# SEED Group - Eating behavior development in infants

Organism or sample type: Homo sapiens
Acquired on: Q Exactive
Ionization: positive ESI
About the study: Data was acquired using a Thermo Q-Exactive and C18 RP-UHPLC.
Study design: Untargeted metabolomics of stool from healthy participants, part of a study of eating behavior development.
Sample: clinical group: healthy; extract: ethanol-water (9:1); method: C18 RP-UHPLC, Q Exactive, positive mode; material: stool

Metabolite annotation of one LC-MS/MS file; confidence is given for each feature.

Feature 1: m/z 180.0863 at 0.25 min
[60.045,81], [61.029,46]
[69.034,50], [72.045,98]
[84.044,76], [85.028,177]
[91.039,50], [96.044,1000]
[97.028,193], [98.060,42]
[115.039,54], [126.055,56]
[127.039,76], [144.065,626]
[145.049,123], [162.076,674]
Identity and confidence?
C6H13NO5, [M+H]+: Glucosamine or an isomer (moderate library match). NC1C(O)OC(CO)C(O)C1O The spectrum does not separate it from 2-amino-3,4,5,6-tetrahydroxyhexanal (NC(C=O)C(O)C(O)C(O)CO). Belongs to Organic oxygen compounds / Organooxygen compounds.
Peak formulas, by exact mass: 60.045: C2H6NO+; 61.029: C2H5O2+; 69.034: C4H5O+; 72.045: C3H6NO+; 84.044: C4H6NO+ (loss of C2H8O4); 85.028: C4H5O2+ (loss of C2H9NO3); 96.044: C5H6NO+ (loss of CH8O4); 97.028: C5H5O2+ (loss of CH9NO3); 98.060: C5H8NO+ (loss of CH6O4); 115.039: C5H7O3+ (loss of CH7NO2); 126.055: C6H8NO2+ (loss of 3 H2O); 127.039: C6H7O3+ (loss of 2 H2O + NH3); 144.065: C6H10NO3+ (loss of 2 H2O); 145.049: C6H9O4+ (loss of H2O + NH3); 162.076: C6H12NO4+ (loss of H2O)

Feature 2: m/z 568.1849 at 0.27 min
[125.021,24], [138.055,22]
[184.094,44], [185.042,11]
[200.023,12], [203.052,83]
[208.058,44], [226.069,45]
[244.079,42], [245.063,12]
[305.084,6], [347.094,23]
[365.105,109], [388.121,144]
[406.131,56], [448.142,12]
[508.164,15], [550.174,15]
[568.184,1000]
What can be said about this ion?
Tentative: Glycan Lacto-N-triaose (C20H35NO16, [M+Na]+), CC(=O)NC1C(OC2C(O)C(CO)OC(OC3C(CO)OC(O)C(O)C3O)C2O)OC(CO)C(O)C1O, or a close isomer. Belongs to Organic oxygen compounds / Organooxygen compounds.
Peak formulas, by exact mass: 138.055: C7H8NO2+; 185.042: C6H10NaO5+; 203.052: C6H12NaO6+; 208.058: C8H11NNaO4+; 226.069: C8H13NNaO5+; 244.079: C8H15NNaO6+; 245.063: C8H14NaO7+; 305.084: C10H18NaO9+; 347.094: C12H20NaO10+; 365.105: C12H22NaO11+; 388.121: C14H23NNaO10+; 406.131: C14H25NNaO11+; 448.142: C16H27NNaO12+; 508.164: C18H31NNaO14+ (loss of C2H4O2); 550.174: C20H33NNaO15+ (loss of H2O); 568.184: C20H35NNaO16+ (precursor)

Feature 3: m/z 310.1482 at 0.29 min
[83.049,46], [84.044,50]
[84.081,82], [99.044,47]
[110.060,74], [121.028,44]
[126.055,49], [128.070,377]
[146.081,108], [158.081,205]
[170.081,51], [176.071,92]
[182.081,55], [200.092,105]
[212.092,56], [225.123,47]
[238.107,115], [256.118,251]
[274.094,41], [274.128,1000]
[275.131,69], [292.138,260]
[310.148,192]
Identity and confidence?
Ion formula C12H24NO8+; adduct and structure open. Class: Organooxygen compounds.
Peak formulas, by exact mass: 83.049: C5H7O+; 84.044: C4H6NO+; 84.081: C5H10N+; 99.044: C5H7O2+; 110.060: C6H8NO+; 121.028: C7H5O2+; 126.055: C6H8NO2+; 128.070: C6H10NO2+; 146.081: C6H12NO3+; 158.081: C7H12NO3+; 170.081: C8H12NO3+; 176.071: C10H10NO2+; 182.081: C9H12NO3+; 200.092: C9H14NO4+; 212.092: C10H14NO4+ (loss of C2H10O4); 238.107: C12H16NO4+ (loss of H8O4); 256.118: C12H18NO5+ (loss of 3 H2O); 274.128: C12H20NO6+ (loss of 2 H2O); 292.138: C12H22NO7+ (loss of H2O); 310.148: C12H24NO8+ (precursor)

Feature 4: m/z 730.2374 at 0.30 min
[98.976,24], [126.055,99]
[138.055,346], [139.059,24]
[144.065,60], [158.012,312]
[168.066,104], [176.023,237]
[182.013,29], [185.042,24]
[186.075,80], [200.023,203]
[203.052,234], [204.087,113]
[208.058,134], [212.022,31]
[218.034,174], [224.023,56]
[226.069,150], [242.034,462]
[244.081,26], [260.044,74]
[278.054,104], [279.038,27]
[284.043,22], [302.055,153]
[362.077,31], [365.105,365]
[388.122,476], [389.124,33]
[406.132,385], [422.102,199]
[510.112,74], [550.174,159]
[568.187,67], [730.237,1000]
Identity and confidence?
Glycan LNT, CC(=O)NC1C(OC2C(O)C(CO)OC(OC3C(CO)OC(O)C(O)C3O)C2O)OC(CO)C(O)C1OC1OC(CO)C(O)C(O)C1O or a close isomer (C26H45NO21, [M+Na]+). Class: Organooxygen compounds.
Chance of each structure for C26H45NO21 [M+Na]+: 0.48 Glycan LNT, CC(=O)NC1C(OC2C(O)C(CO)OC(OC3C(CO)OC(O)C(O)C3O)C2O)OC(CO)C(O)C1OC1OC(CO)C(O)C(O)C1O; 0.09 beta-Gal-(1->3)-GlcNAc-(1->3)-Gal-(1->3)-Glc, CC(=O)NC1C(OC2C(O)C(CO)OC(OC3C(O)C(O)OC(CO)C3O)C2O)OC(CO)C(O)C1OC1OC(CO)C(O)C(O)C1O; 0.43 none of these
Peak formulas, by exact mass: 126.055: C6H8NO2+; 138.055: C7H8NO2+; 144.065: C6H10NO3+; 168.066: C8H10NO3+; 185.042: C6H10NaO5+; 186.075: C8H12NO4+; 203.052: C6H12NaO6+; 204.087: C8H14NO5+; 208.058: C8H11NNaO4+; 226.069: C8H13NNaO5+; 244.081: C10H14NO6+; 365.105: C12H22NaO11+; 388.122: C14H23NNaO10+; 406.132: C14H25NNaO11+; 550.174: C20H33NNaO15+; 568.187: C22H34NO16+; 730.237: C26H45NNaO21+ (precursor)

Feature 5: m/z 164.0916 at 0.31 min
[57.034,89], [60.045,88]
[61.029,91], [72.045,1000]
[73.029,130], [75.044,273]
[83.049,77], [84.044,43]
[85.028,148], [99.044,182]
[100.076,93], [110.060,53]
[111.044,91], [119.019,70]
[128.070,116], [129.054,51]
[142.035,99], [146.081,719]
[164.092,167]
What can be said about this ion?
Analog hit: Glucosamine | NC1C(O)OC(CO)C(O)C1O | [M+H-H2O]+ | delta +2.0157 | +H2. (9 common, 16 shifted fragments) Ion formula C6H14NO4+. Treat the relationship as a lead only.
Peak formulas, by exact mass: 57.034: C3H5O+; 60.045: C2H6NO+; 61.029: C2H5O2+; 72.045: C3H6NO+ (loss of C3H8O3); 73.029: C3H5O2+ (loss of C3H9NO2); 75.044: C3H7O2+ (loss of C3H7NO2); 83.049: C5H7O+ (loss of CH7NO3); 84.044: C4H6NO+ (loss of C2H8O3); 85.028: C4H5O2+ (loss of C2H9NO2); 99.044: C5H7O2+ (loss of CH7NO2); 100.076: C5H10NO+ (loss of CH2O2 + H2O); 110.060: C6H8NO+ (loss of 3 H2O); 111.044: C6H7O2+ (loss of 2 H2O + NH3); 128.070: C6H10NO2+ (loss of 2 H2O); 129.054: C6H9O3+ (loss of H2O + NH3); 146.081: C6H12NO3+ (loss of H2O); 164.092: C6H14NO4+ (precursor)

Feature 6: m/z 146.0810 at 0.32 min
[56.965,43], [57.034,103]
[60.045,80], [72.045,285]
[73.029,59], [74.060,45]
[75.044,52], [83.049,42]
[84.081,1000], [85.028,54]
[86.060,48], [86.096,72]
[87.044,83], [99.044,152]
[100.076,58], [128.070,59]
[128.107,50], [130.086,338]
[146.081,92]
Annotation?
Ion formula C6H12NO3+; adduct and structure open.
Peak formulas, by exact mass: 57.034: C3H5O+ (loss of C3H7NO2); 60.045: C2H6NO+ (loss of C4H6O2); 72.045: C3H6NO+ (loss of C3H6O2); 73.029: C3H5O2+ (loss of C3H7NO); 74.060: C3H8NO+ (loss of C3H4O2); 75.044: C3H7O2+ (loss of C3H5NO); 83.049: C5H7O+ (loss of CH5NO2); 84.081: C5H10N+ (loss of CH2O3); 85.028: C4H5O2+ (loss of C2H7NO); 86.060: C4H8NO+ (loss of C2H4O2); 87.044: C4H7O2+ (loss of C2H5NO); 99.044: C5H7O2+ (loss of CH5NO); 100.076: C5H10NO+ (loss of CH2O2); 128.070: C6H10NO2+ (loss of H2O); 146.081: C6H12NO3+ (precursor)

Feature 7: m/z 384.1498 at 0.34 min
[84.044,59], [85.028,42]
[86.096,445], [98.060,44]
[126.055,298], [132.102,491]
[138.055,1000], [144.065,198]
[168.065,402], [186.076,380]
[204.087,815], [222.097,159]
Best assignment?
Gal.beta.1-4GlcNAc, CC(=O)NC1C(O)OC(CO)C(OC2OC(CO)C(O)C(O)C2O)C1O or a close isomer (C14H25NO11, [M+H]+). Class: Organooxygen compounds.
Chance of each structure for C14H25NO11 [M+H]+: 0.27 Gal.beta.1-4GlcNAc, CC(=O)NC1C(O)OC(CO)C(OC2OC(CO)C(O)C(O)C2O)C1O; 0.14 Glycan Lacto-N-biose, CC(=O)NC1C(O)OC(CO)C(O)C1OC1OC(CO)C(O)C(O)C1O; 0.07 beta-Galp-(1->6)-GlcNAcp, CC(=O)NC1C(O)OC(COC2OC(CO)C(O)C(O)C2O)C(O)C1O; 0.03 beta-GalpNAc-(1->2)-Galp, CC(=O)NC1C(OC2C(O)OC(CO)C(O)C2O)OC(CO)C(O)C1O; 0.49 none of these
Peak formulas, by exact mass: 84.044: C4H6NO+; 85.028: C4H5O2+; 86.096: C5H12N+; 98.060: C5H8NO+; 126.055: C6H8NO2+; 132.102: C6H14NO2+; 138.055: C7H8NO2+; 144.065: C6H10NO3+; 168.065: C8H10NO3+; 186.076: C8H12NO4+; 204.087: C8H14NO5+; 222.097: C8H16NO6+

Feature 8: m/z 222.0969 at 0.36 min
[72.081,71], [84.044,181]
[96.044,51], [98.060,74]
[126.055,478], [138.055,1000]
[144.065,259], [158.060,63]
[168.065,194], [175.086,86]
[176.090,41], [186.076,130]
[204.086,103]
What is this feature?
Ion formula C8H16NO6+; adduct and structure open. Class: Organooxygen compounds.
Peak formulas, by exact mass: 72.081: C4H10N+; 84.044: C4H6NO+; 96.044: C5H6NO+; 98.060: C5H8NO+; 126.055: C6H8NO2+ (loss of C2H8O4); 138.055: C7H8NO2+ (loss of CH8O4); 144.065: C6H10NO3+ (loss of C2H6O3); 168.065: C8H10NO3+ (loss of 3 H2O); 186.076: C8H12NO4+ (loss of 2 H2O); 204.086: C8H14NO5+ (loss of H2O)

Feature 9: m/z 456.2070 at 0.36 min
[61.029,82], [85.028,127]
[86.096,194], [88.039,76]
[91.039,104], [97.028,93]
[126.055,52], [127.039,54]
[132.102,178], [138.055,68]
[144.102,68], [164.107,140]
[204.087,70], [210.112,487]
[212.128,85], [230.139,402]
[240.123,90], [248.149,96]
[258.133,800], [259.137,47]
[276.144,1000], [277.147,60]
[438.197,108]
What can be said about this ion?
Ion formula C18H34NO12+; adduct and structure open.
Peak formulas, by exact mass: 61.029: C2H5O2+; 85.028: C4H5O2+; 86.096: C5H12N+; 88.039: C3H6NO2+; 91.039: C3H7O3+; 97.028: C5H5O2+; 126.055: C6H8NO2+; 127.039: C6H7O3+; 132.102: C6H14NO2+; 138.055: C7H8NO2+; 144.102: C7H14NO2+; 164.107: C10H14NO+; 204.087: C8H14NO5+; 210.112: C11H16NO3+; 212.128: C11H18NO3+; 230.139: C11H20NO4+; 240.123: C12H18NO4+; 248.149: C11H22NO5+; 258.133: C12H20NO5+; 276.144: C12H22NO6+; 438.197: C18H32NO11+ (loss of H2O)

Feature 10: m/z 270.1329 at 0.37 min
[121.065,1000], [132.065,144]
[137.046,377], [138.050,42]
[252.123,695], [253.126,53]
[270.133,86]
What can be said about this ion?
Ion C13H20NO5+, likely [M+H]+ of C13H19NO5; structure open. Class: Phenols.
Peak formulas, by exact mass: 121.065: C8H9O+; 132.065: C5H10NO3+; 252.123: C13H18NO4+ (loss of H2O); 270.133: C13H20NO5+ (precursor)

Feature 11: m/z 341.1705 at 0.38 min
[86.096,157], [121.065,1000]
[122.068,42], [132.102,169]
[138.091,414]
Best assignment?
Best ion formula, uncertain: C16H25N2O6+. Another ion of the same compound would help confirm this.
Peak formulas, by exact mass: 86.096: C5H12N+; 121.065: C8H9O+; 132.102: C6H14NO2+; 138.091: C8H12NO+

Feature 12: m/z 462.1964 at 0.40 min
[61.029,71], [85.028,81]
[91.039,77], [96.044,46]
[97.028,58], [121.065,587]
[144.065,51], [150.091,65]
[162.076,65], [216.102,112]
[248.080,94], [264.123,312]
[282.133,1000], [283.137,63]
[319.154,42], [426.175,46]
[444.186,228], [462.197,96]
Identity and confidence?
Ion formula C20H32NO11+; adduct and structure open.
Peak formulas, by exact mass: 61.029: C2H5O2+; 85.028: C4H5O2+; 91.039: C3H7O3+; 96.044: C5H6NO+; 97.028: C5H5O2+; 121.065: C8H9O+; 144.065: C6H10NO3+; 150.091: C9H12NO+; 162.076: C6H12NO4+; 216.102: C13H14NO2+; 264.123: C14H18NO4+; 282.133: C14H20NO5+; 319.154: C18H23O5+; 426.175: C20H28NO9+ (loss of 2 H2O); 444.186: C20H30NO10+ (loss of H2O); 462.197: C20H32NO11+ (precursor)

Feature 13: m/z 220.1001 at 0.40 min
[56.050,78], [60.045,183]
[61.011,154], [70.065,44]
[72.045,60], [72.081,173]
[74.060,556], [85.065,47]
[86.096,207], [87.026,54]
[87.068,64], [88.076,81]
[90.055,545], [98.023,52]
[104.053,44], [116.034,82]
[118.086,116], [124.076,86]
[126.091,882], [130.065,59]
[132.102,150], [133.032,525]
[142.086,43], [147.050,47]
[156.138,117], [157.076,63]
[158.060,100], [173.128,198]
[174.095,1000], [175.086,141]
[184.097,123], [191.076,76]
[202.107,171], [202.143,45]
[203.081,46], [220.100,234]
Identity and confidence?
Ion C9H18NO3S+, likely [M+H]+ of C9H17NO3S; structure open. Class: Carboxylic acids and derivatives.
Chance of each structure for C9H17NO3S [M+H]+: 0.10 CSCCC(NC(C)C(C)=O)C(=O)O (in silico); 0.03 2-(2-methylpropanoylamino)-4-methylsulfanylbutanoic acid, CSCCC(NC(=O)C(C)C)C(=O)O (in silico); 0.87 none of these
Peak formulas, by exact mass: 56.050: C3H6N+; 60.045: C2H6NO+; 61.011: C2H5S+; 70.065: C4H8N+; 72.045: C3H6NO+; 72.081: C4H10N+; 74.060: C3H8NO+; 85.065: C5H9O+; 86.096: C5H12N+; 87.026: C4H7S+; 88.076: C4H10NO+; 90.055: C3H8NO2+; 98.023: C4H4NO2+; 104.053: C4H10NS+; 116.034: C4H6NO3+; 118.086: C5H12NO2+; 124.076: C7H10NO+ (loss of C2H8O2S); 126.091: C7H12NO+ (loss of C2H6O2S); 130.065: C9H8N+ (loss of H10O3S); 132.102: C6H14NO2+ (loss of C3H4OS); 133.032: C5H9O2S+ (loss of C4H9NO); 142.086: C7H12NO2+ (loss of C2H6OS); 156.138: C9H18NO+ (loss of O2S); 174.095: C8H16NOS+ (loss of CH2O2); 184.097: C9H14NO3+ (loss of H4S); 220.100: C9H18NO3S+ (precursor)

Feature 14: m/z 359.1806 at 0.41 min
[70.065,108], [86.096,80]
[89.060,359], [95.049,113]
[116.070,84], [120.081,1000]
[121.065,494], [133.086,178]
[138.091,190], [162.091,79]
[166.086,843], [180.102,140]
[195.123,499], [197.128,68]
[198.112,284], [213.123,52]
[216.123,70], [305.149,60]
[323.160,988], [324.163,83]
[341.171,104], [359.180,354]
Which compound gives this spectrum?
Ion C16H27N2O7+, likely [M+H]+ of C16H26N2O7; structure open.
Peak formulas, by exact mass: 70.065: C4H8N+; 86.096: C5H12N+; 89.060: C4H9O2+; 95.049: C6H7O+; 116.070: C5H10NO2+; 120.081: C8H10N+; 121.065: C8H9O+; 138.091: C8H12NO+; 162.091: C10H12NO+; 166.086: C9H12NO2+; 180.102: C10H14NO2+; 195.123: C8H19O5+; 198.112: C10H16NO3+; 213.123: C10H17N2O3+; 216.123: C10H18NO4+; 305.149: C16H21N2O4+ (loss of 3 H2O); 323.160: C16H23N2O5+ (loss of 2 H2O); 341.171: C16H25N2O6+ (loss of H2O); 359.180: C16H27N2O7+ (precursor)

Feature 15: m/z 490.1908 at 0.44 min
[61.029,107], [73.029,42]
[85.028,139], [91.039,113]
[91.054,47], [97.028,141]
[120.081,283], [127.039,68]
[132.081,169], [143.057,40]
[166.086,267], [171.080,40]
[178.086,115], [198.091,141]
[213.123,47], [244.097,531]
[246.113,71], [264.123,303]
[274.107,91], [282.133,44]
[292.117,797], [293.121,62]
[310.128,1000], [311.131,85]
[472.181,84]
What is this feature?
Ion C21H32NO12+, likely [M+H]+ of C21H31NO12; structure open. Class: Carboxylic acids and derivatives.
Chance of each structure for C21H31NO12 [M+H]+: 0.24 O=C(O)C(Cc1ccccc1)NCC1(O)OCC(O)C(OC2OC(CO)C(O)C(O)C2O)C1O; 0.06 O=C(O)C(Cc1ccccc1)NCC1(O)OC(CO)C(OC2OC(CO)C(O)C(O)C2O)C1O (in silico); 0.70 none of these
Peak formulas, by exact mass: 61.029: C2H5O2+; 73.029: C3H5O2+; 85.028: C4H5O2+; 91.039: C3H7O3+; 91.054: C7H7+; 97.028: C5H5O2+; 120.081: C8H10N+; 127.039: C6H7O3+; 132.081: C9H10N+; 166.086: C9H12NO2+; 171.080: C12H11O+; 178.086: C10H12NO2+; 198.091: C13H12NO+; 244.097: C14H14NO3+; 246.113: C14H16NO3+; 264.123: C14H18NO4+; 282.133: C14H20NO5+; 292.117: C15H18NO5+; 310.128: C15H20NO6+; 472.181: C21H30NO11+ (loss of H2O)

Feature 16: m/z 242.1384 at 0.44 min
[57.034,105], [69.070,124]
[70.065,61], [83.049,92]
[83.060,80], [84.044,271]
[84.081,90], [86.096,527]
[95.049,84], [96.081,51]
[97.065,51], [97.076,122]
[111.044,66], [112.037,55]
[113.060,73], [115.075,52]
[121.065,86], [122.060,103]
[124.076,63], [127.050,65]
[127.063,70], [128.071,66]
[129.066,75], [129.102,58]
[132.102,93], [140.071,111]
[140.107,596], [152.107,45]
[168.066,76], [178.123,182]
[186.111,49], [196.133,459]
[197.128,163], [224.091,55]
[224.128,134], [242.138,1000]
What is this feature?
Ion formula C12H20NO4+; adduct and structure open. Class: Carboxylic acids and derivatives.
Peak formulas, by exact mass: 57.034: C3H5O+; 69.070: C5H9+; 70.065: C4H8N+; 83.049: C5H7O+; 84.044: C4H6NO+; 84.081: C5H10N+; 86.096: C5H12N+; 95.049: C6H7O+; 96.081: C6H10N+; 97.065: C6H9O+; 111.044: C6H7O2+; 113.060: C6H9O2+; 115.075: C6H11O2+; 121.065: C8H9O+; 122.060: C7H8NO+; 124.076: C7H10NO+; 128.071: C6H10NO2+; 132.102: C6H14NO2+; 140.071: C7H10NO2+; 140.107: C8H14NO+; 152.107: C9H14NO+ (loss of C3H6O3); 168.066: C8H10NO3+ (loss of C4H10O); 178.123: C11H16NO+ (loss of CH2O2 + H2O); 186.111: C9H16NO3+ (loss of C3H4O); 196.133: C11H18NO2+ (loss of CH2O2); 224.128: C12H18NO3+ (loss of H2O); 242.138: C12H20NO4+ (precursor)

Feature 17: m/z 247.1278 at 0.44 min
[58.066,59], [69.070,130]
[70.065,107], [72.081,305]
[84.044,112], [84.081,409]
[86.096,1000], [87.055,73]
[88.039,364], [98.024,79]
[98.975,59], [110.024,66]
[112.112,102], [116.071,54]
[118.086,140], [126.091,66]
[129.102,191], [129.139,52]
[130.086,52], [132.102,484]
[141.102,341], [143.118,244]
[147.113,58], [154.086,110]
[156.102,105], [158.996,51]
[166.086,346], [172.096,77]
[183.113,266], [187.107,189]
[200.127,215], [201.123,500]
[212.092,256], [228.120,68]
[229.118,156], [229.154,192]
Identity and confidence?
Tentative: aspartylleucine (C10H18N2O5, [M+H]+), C(=O)(O)CC(N)C(=O)NC(CC(C)C)C(=O)O, or a close isomer. Belongs to Organic acids and derivatives > Carboxylic acids and derivatives.
Peak formulas, by exact mass: 69.070: C5H9+; 70.065: C4H8N+; 72.081: C4H10N+; 84.044: C4H6NO+; 84.081: C5H10N+; 86.096: C5H12N+; 87.055: C3H7N2O+; 88.039: C3H6NO2+; 98.024: C4H4NO2+; 110.024: C5H4NO2+; 116.071: C5H10NO2+; 129.102: C6H13N2O+; 132.102: C6H14NO2+; 141.102: C7H13N2O+; 143.118: C7H15N2O+; 156.102: C8H14NO2+ (loss of C2H5NO3); 166.086: C9H12NO2+ (loss of CH7NO3); 183.113: C9H15N2O2+ (loss of CH2O2 + H2O); 187.107: C8H15N2O3+ (loss of C2H4O2); 201.123: C9H17N2O3+ (loss of CH2O2); 212.092: C10H14NO4+ (loss of H2O + NH3); 229.118: C10H17N2O4+ (loss of H2O)

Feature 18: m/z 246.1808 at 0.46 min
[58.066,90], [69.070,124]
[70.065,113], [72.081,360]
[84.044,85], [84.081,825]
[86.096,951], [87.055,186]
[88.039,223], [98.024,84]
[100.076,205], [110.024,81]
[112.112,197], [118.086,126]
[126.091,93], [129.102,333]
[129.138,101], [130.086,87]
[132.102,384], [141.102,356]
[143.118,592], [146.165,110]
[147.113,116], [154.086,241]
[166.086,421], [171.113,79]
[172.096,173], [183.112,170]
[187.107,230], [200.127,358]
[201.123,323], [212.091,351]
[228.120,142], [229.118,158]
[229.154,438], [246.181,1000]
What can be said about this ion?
Ion formula C11H24N3O3+; adduct and structure open.
Peak formulas, by exact mass: 58.066: C3H8N+; 69.070: C5H9+; 70.065: C4H8N+; 72.081: C4H10N+; 84.044: C4H6NO+; 84.081: C5H10N+; 86.096: C5H12N+; 87.055: C3H7N2O+; 88.039: C3H6NO2+; 98.024: C4H4NO2+; 100.076: C5H10NO+; 110.024: C5H4NO2+; 112.112: C7H14N+; 118.086: C5H12NO2+; 126.091: C7H12NO+; 129.102: C6H13N2O+; 129.138: C7H17N2+; 130.086: C6H12NO2+; 132.102: C6H14NO2+; 141.102: C7H13N2O+; 143.118: C7H15N2O+; 146.165: C7H20N3+; 147.113: C6H15N2O2+ (loss of C5H9NO); 154.086: C8H12NO2+ (loss of C3H12N2O); 171.113: C8H15N2O2+ (loss of C3H9NO); 172.096: C8H14NO3+ (loss of C3H10N2); 183.112: C9H15N2O2+ (loss of C2H9NO); 187.107: C8H15N2O3+ (loss of C3H9N); 201.123: C9H17N2O3+ (loss of C2H7N); 229.154: C11H21N2O3+ (loss of NH3); 246.181: C11H24N3O3+ (precursor)
